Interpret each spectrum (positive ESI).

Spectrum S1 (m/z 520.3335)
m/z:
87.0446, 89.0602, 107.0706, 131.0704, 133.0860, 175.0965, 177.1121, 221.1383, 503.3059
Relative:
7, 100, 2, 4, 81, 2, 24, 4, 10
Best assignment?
[M+NH4]+, C22H46O12, OCCOCCOCCOCCOCCOCCOCCOCCOCCOCCOCCO, undecaethylene glycol [level 2]. (Organooxygen compounds). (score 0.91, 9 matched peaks). Observed at 4.1 min.
Assigned peaks: 503.3059 C22H47O12+ (loss of NH3); 221.1383 C10H21O5+ (piece *CCOCCOCCOCCOCCO); 177.1121 C8H17O4+ (piece *CCOCCOCCOCCO); 175.0965 C8H15O4+; 133.0860 C6H13O3+ (piece *CCOCCOCCO); 131.0704 C6H11O3+; 89.0602 C4H9O2+ (piece *CCOCCO); 87.0446 C4H7O2+

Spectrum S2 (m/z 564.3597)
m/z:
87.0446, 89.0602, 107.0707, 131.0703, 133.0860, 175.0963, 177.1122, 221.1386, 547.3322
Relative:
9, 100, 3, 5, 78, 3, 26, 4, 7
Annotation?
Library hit: dodecaethylene glycol; C24H50O13; [M+NH4]+; OCCOCCOCCOCCOCCOCCOCCOCCOCCOCCOCCOCCO. Class: Organic oxygen compounds > Organooxygen compounds. Observed at 4.2 min.
Assigned peaks: 547.3322 C24H51O13+ (loss of NH3); 221.1386 C10H21O5+ (piece *CCOCCOCCOCCOCCO); 177.1122 C8H17O4+ (piece *CCOCCOCCOCCO); 175.0963 C8H15O4+; 133.0860 C6H13O3+ (piece *CCOCCOCCO); 131.0703 C6H11O3+; 89.0602 C4H9O2+ (piece *CCOCCO); 87.0446 C4H7O2+

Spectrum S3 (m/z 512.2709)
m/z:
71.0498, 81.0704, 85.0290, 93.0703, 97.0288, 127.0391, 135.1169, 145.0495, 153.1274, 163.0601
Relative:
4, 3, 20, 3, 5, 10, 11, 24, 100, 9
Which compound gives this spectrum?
C22H42NO12+; most likely C22H38O12 as [M+NH4]+. No structure assigned. Estimated probability 0.99. Observed at 4.3 min.
Assigned peaks: 163.0601 C6H11O5+; 153.1274 C10H17O+; 145.0495 C6H9O4+; 135.1169 C10H15+; 127.0391 C6H7O3+; 97.0288 C5H5O2+; 85.0290 C4H5O2+

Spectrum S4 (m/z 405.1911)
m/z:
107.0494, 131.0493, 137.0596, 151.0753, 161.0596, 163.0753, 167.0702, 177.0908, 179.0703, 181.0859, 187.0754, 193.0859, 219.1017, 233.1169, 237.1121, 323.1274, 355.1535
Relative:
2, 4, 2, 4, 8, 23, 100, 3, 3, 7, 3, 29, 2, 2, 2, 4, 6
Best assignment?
The ion is C22H29O7+. Estimated probability 1.00. Observed at 4.3 min.
Assigned peaks: 355.1535 C21H23O5+ (loss of CH6O2); 323.1274 C20H19O4+ (loss of C2H10O3); 193.0859 C11H13O3+; 181.0859 C10H13O3+; 167.0702 C9H11O3+; 163.0753 C10H11O2+; 161.0596 C10H9O2+

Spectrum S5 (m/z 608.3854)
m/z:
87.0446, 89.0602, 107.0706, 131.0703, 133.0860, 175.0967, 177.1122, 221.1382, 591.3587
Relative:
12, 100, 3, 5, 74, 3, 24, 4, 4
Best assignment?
[M+NH4]+ of C26H54O14. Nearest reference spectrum HO-PEG13-OH, OCCOCCOCCOCCOCCOCCOCCOCCOCCOCCOCCOCCOCCO; the fit is partial, so an isomer is as likely. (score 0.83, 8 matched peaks). Observed at 4.3 min.
Assigned peaks: 221.1382 C10H21O5+; 177.1122 C8H17O4+; 133.0860 C6H13O3+; 89.0602 C4H9O2+; 87.0446 C4H7O2+

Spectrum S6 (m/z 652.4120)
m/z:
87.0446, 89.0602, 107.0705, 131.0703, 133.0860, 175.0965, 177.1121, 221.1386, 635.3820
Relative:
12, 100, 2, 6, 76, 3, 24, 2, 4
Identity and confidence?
[M+NH4]+ of C28H58O15. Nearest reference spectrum HO-PEG14-OH, C(CO)OCCOCCOCCOCCOCCOCCOCCOCCOCCOCCOCCOCCOCCO; the fit is partial, so an isomer is as likely. Observed at 4.4 min.
Assigned peaks: 221.1386 C10H21O5+; 177.1121 C8H17O4+; 175.0965 C8H15O4+; 133.0860 C6H13O3+; 131.0703 C6H11O3+; 89.0602 C4H9O2+; 87.0446 C4H7O2+

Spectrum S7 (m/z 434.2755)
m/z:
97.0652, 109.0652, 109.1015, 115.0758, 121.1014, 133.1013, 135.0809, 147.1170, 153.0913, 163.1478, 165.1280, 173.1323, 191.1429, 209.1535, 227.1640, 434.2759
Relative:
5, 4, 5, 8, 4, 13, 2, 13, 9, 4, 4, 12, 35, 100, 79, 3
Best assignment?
C21H40NO8+; most likely C21H36O8 as [M+NH4]+. No structure assigned. Estimated probability 0.97. Observed at 4.4 min.
Assigned peaks: 434.2759 C21H40NO8+ (precursor); 227.1640 C13H23O3+; 209.1535 C13H21O2+; 191.1429 C13H19O+; 173.1323 C13H17+; 163.1478 C12H19+; 153.0913 C9H13O2+; 147.1170 C11H15+; 133.1013 C10H13+; 115.0758 C6H11O2+; 109.1015 C8H13+; 109.0652 C7H9O+; 97.0652 C6H9O+

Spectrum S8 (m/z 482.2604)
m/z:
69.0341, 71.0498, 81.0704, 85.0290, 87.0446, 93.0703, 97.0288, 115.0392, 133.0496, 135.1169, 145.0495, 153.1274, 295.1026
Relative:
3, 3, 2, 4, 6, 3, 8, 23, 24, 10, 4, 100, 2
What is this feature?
Level 3: related to the [M+NH4]+ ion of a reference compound, CC(O)C=CC1C(C)CC(OC2OC(COC3OCC(O)(CO)C3O)C(O)C(O)C2O)CC1(C)C, with -C3H6 (-42.0470 Da). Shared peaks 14, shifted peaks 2. That gives C21H36O11 ([M+NH4]+). Treat the relationship as a lead only. Observed at 4.5 min.
Assigned peaks: 295.1026 C11H19O9+ (loss of C10H21NO2); 153.1274 C10H17O+; 145.0495 C6H9O4+; 135.1169 C10H15+; 133.0496 C5H9O4+; 115.0392 C5H7O3+; 97.0288 C5H5O2+; 93.0703 C7H9+; 87.0446 C4H7O2+; 85.0290 C4H5O2+; 81.0704 C6H9+; 69.0341 C4H5O+

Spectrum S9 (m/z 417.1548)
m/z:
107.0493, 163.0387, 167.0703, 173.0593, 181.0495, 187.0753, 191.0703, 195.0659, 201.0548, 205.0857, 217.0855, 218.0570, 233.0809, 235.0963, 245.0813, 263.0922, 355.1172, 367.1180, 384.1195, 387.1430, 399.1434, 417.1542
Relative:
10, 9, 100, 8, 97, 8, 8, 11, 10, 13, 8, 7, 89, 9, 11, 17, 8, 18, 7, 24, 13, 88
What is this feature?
The ion is C22H25O8+. Estimated probability 1.00. Observed at 4.5 min.
Assigned peaks: 417.1542 C22H25O8+ (precursor); 399.1434 C22H23O7+ (loss of H2O); 387.1430 C21H23O7+ (loss of CH2O); 367.1180 C21H19O6+ (loss of CH6O2); 355.1172 C20H19O6+ (loss of C2H6O2); 263.0922 C14H15O5+ (loss of C8H10O3); 245.0813 C14H13O4+ (loss of C8H12O4); 235.0963 C13H15O4+ (loss of C9H10O4); 233.0809 C13H13O4+ (loss of C9H12O4); 217.0855 C13H13O3+; 205.0857 C12H13O3+; 201.0548 C12H9O3+; 195.0659 C10H11O4+; 191.0703 C11H11O3+; 187.0753 C12H11O2+; 181.0495 C9H9O4+; 173.0593 C11H9O2+; 167.0703 C9H11O3+; 163.0387 C9H7O3+; 107.0493 C7H7O+

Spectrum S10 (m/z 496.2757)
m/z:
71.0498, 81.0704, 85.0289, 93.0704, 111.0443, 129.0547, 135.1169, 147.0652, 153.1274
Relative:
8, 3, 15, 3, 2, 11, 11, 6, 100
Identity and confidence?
C22H42NO11+; most likely C22H38O11 as [M+NH4]+. No structure assigned. Estimated probability 0.98. Observed at 4.6 min.
Assigned peaks: 153.1274 C10H17O+; 147.0652 C6H11O4+; 135.1169 C10H15+; 129.0547 C6H9O3+; 85.0289 C4H5O2+; 71.0498 C4H7O+

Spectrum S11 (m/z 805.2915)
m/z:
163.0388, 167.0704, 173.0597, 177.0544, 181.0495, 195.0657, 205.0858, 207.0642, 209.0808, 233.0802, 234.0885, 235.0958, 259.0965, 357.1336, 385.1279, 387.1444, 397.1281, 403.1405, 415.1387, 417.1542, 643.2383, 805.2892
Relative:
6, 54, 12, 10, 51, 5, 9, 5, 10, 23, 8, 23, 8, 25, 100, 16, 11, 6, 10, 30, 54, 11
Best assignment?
The ion is C39H49O18+. Class: Lignan glycosides. Estimated probability 0.94. Observed at 4.6 min.
Assigned peaks: 805.2892 C39H49O18+ (precursor); 643.2383 C33H39O13+ (loss of C6H10O5); 417.1542 C22H25O8+; 415.1387 C22H23O8+; 403.1405 C21H23O8+; 397.1281 C22H21O7+; 387.1444 C21H23O7+; 385.1279 C21H21O7+; 357.1336 C20H21O6+; 259.0965 C15H15O4+; 235.0958 C13H15O4+; 233.0802 C13H13O4+; 209.0808 C11H13O4+; 205.0858 C12H13O3+; 195.0657 C10H11O4+; 181.0495 C9H9O4+; 177.0544 C10H9O3+; 173.0597 C11H9O2+; 167.0704 C9H11O3+; 163.0388 C9H7O3+

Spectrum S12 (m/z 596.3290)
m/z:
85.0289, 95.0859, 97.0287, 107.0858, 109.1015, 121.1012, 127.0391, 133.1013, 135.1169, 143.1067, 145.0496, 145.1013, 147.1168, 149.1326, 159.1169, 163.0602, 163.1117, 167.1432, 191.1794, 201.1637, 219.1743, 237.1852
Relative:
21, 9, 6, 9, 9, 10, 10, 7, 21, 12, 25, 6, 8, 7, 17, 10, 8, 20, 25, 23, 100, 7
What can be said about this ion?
C27H50NO13+; most likely C27H46O13 as [M+NH4]+. No structure assigned. Estimated probability 0.96. Observed at 4.7 min.
Assigned peaks: 237.1852 C15H25O2+; 219.1743 C15H23O+; 201.1637 C15H21+; 191.1794 C14H23+; 167.1432 C11H19O+; 163.1117 C11H15O+; 163.0602 C6H11O5+; 159.1169 C12H15+; 149.1326 C11H17+; 147.1168 C11H15+; 145.1013 C11H13+; 145.0496 C6H9O4+; 143.1067 C8H15O2+; 135.1169 C10H15+; 133.1013 C10H13+; 127.0391 C6H7O3+; 121.1012 C9H13+; 109.1015 C8H13+; 107.0858 C8H11+; 97.0287 C5H5O2+; 95.0859 C7H11+; 85.0289 C4H5O2+

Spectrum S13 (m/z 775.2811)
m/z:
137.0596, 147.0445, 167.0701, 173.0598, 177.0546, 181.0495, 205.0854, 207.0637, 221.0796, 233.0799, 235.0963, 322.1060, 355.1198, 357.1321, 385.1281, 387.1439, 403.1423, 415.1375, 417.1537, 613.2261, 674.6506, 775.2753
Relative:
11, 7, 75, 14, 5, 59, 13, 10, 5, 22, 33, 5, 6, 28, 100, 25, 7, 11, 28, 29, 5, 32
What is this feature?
The ion is C38H47O17+. Class: Lignan glycosides. Estimated probability 0.97. Observed at 4.7 min.
Assigned peaks: 775.2753 C38H47O17+ (precursor); 613.2261 C32H37O12+ (loss of C6H10O5); 417.1537 C22H25O8+; 415.1375 C22H23O8+; 387.1439 C21H23O7+; 385.1281 C21H21O7+; 357.1321 C20H21O6+; 355.1198 C20H19O6+; 235.0963 C13H15O4+; 233.0799 C13H13O4+; 205.0854 C12H13O3+; 181.0495 C9H9O4+; 177.0546 C10H9O3+; 173.0598 C11H9O2+; 167.0701 C9H11O3+; 147.0445 C9H7O2+; 137.0596 C8H9O2+

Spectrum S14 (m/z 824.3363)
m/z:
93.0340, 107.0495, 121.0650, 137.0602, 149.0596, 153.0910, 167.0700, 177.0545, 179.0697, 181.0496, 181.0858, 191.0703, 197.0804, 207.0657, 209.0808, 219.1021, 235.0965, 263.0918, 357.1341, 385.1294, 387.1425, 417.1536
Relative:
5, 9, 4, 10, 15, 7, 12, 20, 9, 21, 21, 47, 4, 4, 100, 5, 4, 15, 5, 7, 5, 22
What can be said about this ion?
C39H54NO18+; most likely C39H50O18 as [M+NH4]+. No structure assigned. Class: Lignan glycosides. Estimated probability 0.97. Observed at 4.8 min.
Candidates for C39H50O18 [M+NH4]+, with the chance of each: 0.09 COc1cc(C2OCC3C(c4cc(OC)c(OC(CO)C(O)c5cc(OC)c(OC6OC(CO)C(O)C(O)C6O)c(OC)c5)c(OC)c4)OCC23)cc(OC)c1O; 0.07 COc1cc(C(O)C(CO)Oc2c(OC)cc(C3OCC4C(c5cc(OC)c(OC6OC(CO)C(O)C(O)C6O)c(OC)c5)OCC34)cc2OC)cc(OC)c1O; 0.84 none of these
Assigned peaks: 417.1536 C22H25O8+; 387.1425 C21H23O7+; 385.1294 C21H21O7+; 357.1341 C20H21O6+; 263.0918 C14H15O5+; 219.1021 C13H15O3+; 209.0808 C11H13O4+; 191.0703 C11H11O3+; 181.0858 C10H13O3+; 181.0496 C9H9O4+; 179.0697 C10H11O3+; 177.0545 C10H9O3+; 167.0700 C9H11O3+; 153.0910 C9H13O2+; 149.0596 C9H9O2+; 137.0602 C8H9O2+; 107.0495 C7H7O+; 93.0340 C6H5O+

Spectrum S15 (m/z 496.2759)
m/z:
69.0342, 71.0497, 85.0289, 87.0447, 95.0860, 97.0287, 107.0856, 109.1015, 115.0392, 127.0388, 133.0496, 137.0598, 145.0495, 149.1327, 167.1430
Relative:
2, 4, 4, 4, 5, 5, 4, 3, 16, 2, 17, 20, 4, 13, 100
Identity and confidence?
C22H42NO11+; most likely C22H38O11 as [M+NH4]+. No structure assigned. Class: Fatty Acyls. Estimated probability 0.98. Observed at 4.9 min.
Assigned peaks: 167.1430 C11H19O+; 149.1327 C11H17+; 137.0598 C8H9O2+; 133.0496 C5H9O4+; 115.0392 C5H7O3+; 97.0287 C5H5O2+; 95.0860 C7H11+

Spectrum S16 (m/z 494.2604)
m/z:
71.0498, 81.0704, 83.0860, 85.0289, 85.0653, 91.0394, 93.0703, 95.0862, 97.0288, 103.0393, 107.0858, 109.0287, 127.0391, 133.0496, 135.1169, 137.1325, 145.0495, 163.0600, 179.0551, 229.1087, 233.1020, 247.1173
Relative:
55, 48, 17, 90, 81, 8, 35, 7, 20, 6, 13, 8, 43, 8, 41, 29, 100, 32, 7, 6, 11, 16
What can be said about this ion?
C22H40NO11+; most likely C22H36O11 as [M+NH4]+. No structure assigned. Estimated probability 1.00. Observed at 5.0 min.
Assigned peaks: 247.1173 C11H19O6+; 233.1020 C10H17O6+; 179.0551 C6H11O6+; 163.0600 C6H11O5+; 145.0495 C6H9O4+; 137.1325 C10H17+; 135.1169 C10H15+; 133.0496 C5H9O4+; 127.0391 C6H7O3+; 109.0287 C6H5O2+; 107.0858 C8H11+; 103.0393 C4H7O3+; 97.0288 C5H5O2+; 95.0862 C7H11+; 93.0703 C7H9+; 91.0394 C3H7O3+; 85.0653 C5H9O+; 85.0289 C4H5O2+; 83.0860 C6H11+; 81.0704 C6H9+; 71.0498 C4H7O+

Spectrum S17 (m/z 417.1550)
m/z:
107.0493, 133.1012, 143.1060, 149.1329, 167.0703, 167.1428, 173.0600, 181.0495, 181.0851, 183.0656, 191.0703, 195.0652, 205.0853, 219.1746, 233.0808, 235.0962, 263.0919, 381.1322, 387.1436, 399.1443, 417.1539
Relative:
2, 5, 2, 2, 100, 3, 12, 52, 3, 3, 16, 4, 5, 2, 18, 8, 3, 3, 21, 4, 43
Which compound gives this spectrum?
The ion is C22H25O8+. Class: Furanoid lignans. Estimated probability 1.00. Observed at 5.1 min.
Assigned peaks: 417.1539 C22H25O8+ (precursor); 387.1436 C21H23O7+ (loss of CH2O); 235.0962 C13H15O4+ (loss of C9H10O4); 233.0808 C13H13O4+ (loss of C9H12O4); 205.0853 C12H13O3+; 191.0703 C11H11O3+; 181.0495 C9H9O4+; 173.0600 C11H9O2+; 167.0703 C9H11O3+; 133.1012 C10H13+

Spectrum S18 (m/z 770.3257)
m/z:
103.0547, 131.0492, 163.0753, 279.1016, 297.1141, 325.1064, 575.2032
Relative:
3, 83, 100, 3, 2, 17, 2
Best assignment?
No annotation. Observed at 5.1 min.

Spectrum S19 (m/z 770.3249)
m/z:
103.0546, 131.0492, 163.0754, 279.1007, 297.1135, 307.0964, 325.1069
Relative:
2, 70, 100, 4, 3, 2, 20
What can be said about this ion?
No annotation. Observed at 5.1 min.

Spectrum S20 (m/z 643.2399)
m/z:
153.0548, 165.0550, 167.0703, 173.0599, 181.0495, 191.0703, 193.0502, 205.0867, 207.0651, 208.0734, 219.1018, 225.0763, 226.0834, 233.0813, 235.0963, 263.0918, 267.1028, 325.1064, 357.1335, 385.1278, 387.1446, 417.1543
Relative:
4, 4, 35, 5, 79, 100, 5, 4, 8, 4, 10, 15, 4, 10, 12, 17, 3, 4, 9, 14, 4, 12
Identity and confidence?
[M+H]+, C33H38O13, COc1cc(C(=O)C(CO)Oc2c(OC)cc(C3OCC4C(c5cc(OC)c(O)c(OC)c5)OCC34)cc2OC)cc(OC)c1O, HDPP-syringaresinol [level 2]. Observed at 5.1 min.
Assigned peaks: 417.1543 C22H25O8+; 385.1278 C21H21O7+; 357.1335 C20H21O6+; 325.1064 C19H17O5+; 267.1028 C17H15O3+; 263.0918 C14H15O5+; 235.0963 C13H15O4+; 233.0813 C13H13O4+; 225.0763 C11H13O5+ (piece *C(CO)C(=O)c1cc(OC)c(O)c(OC)c1); 219.1018 C13H15O3+; 207.0651 C11H11O4+; 205.0867 C12H13O3+; 193.0502 C10H9O4+; 191.0703 C11H11O3+; 181.0495 C9H9O4+ (piece *C(=O)c1cc(OC)c(O)c(OC)c1); 173.0599 C11H9O2+; 167.0703 C9H11O3+; 165.0550 C9H9O3+; 153.0548 C8H9O3+ (piece *c1cc(OC)c(O)c(OC)c1)

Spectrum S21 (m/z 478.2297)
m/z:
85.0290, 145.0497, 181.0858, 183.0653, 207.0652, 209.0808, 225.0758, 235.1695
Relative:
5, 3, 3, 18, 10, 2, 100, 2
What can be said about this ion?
C21H36NO11+; most likely C21H32O11 as [M+NH4]+. No structure assigned. Estimated probability 0.97. Observed at 5.1 min.
Assigned peaks: 225.0758 C11H13O5+; 207.0652 C11H11O4+; 183.0653 C9H11O4+; 85.0290 C4H5O2+

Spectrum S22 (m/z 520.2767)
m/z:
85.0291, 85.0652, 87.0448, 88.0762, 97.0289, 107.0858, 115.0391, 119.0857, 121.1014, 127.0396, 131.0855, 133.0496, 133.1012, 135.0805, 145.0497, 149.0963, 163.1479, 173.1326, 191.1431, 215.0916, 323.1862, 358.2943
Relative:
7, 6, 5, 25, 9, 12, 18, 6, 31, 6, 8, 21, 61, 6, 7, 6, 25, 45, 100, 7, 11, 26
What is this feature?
The ion is C24H42NO11+. Estimated probability 0.99. Observed at 5.2 min.
Assigned peaks: 358.2943 C20H40NO4+ (loss of C4H2O7); 323.1862 C18H27O5+ (loss of C6H15NO6); 215.0916 C10H15O5+; 191.1431 C13H19O+; 173.1326 C13H17+; 163.1479 C12H19+; 149.0963 C10H13O+; 145.0497 C6H9O4+; 135.0805 C9H11O+; 133.1012 C10H13+; 133.0496 C5H9O4+; 131.0855 C10H11+; 127.0396 C6H7O3+; 121.1014 C9H13+; 119.0857 C9H11+; 115.0391 C5H7O3+; 107.0858 C8H11+; 97.0289 C5H5O2+; 87.0448 C4H7O2+; 85.0652 C5H9O+; 85.0291 C4H5O2+

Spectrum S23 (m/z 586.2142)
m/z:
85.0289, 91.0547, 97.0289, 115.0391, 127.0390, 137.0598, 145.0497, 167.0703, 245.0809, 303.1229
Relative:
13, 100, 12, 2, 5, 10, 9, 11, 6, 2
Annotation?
C26H36NO14+; most likely C26H32O14 as [M+NH4]+. No structure assigned. Estimated probability 0.98. Observed at 5.2 min.
Assigned peaks: 245.0809 C14H13O4+; 167.0703 C9H11O3+; 145.0497 C6H9O4+; 137.0598 C8H9O2+; 127.0390 C6H7O3+; 97.0289 C5H5O2+; 91.0547 C7H7+; 85.0289 C4H5O2+

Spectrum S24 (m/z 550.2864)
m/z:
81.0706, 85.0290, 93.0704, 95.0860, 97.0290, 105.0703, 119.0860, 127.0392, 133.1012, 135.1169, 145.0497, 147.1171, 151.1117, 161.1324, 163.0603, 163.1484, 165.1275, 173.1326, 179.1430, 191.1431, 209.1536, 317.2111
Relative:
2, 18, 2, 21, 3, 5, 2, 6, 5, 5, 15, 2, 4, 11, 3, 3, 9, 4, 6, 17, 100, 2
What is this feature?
C25H44NO12+; most likely C25H40O12 as [M+NH4]+. No structure assigned. Estimated probability 0.98. Observed at 5.2 min.
Assigned peaks: 209.1536 C13H21O2+; 191.1431 C13H19O+; 179.1430 C12H19O+; 165.1275 C11H17O+; 161.1324 C12H17+; 145.0497 C6H9O4+; 135.1169 C10H15+; 133.1012 C10H13+; 127.0392 C6H7O3+; 105.0703 C8H9+; 95.0860 C7H11+; 85.0290 C4H5O2+

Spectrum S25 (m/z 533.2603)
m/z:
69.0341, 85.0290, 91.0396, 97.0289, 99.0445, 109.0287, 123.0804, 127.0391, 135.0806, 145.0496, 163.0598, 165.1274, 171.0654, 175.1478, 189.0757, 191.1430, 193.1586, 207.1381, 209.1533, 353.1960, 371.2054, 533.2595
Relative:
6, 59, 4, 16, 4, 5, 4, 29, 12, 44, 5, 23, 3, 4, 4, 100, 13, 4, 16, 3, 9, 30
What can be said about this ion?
The ion is C25H41O12+. Estimated probability 0.98. Observed at 5.3 min.
Assigned peaks: 533.2595 C25H41O12+ (precursor); 371.2054 C19H31O7+ (loss of C6H10O5); 209.1533 C13H21O2+; 193.1586 C13H21O+; 191.1430 C13H19O+; 189.0757 C8H13O5+; 175.1478 C13H19+; 165.1274 C11H17O+; 163.0598 C6H11O5+; 145.0496 C6H9O4+; 135.0806 C9H11O+; 127.0391 C6H7O3+; 123.0804 C8H11O+; 109.0287 C6H5O2+; 97.0289 C5H5O2+; 85.0290 C4H5O2+; 69.0341 C4H5O+

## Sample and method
Organism: Nandina domestica
MS platform: Orbitrap Fusion
Run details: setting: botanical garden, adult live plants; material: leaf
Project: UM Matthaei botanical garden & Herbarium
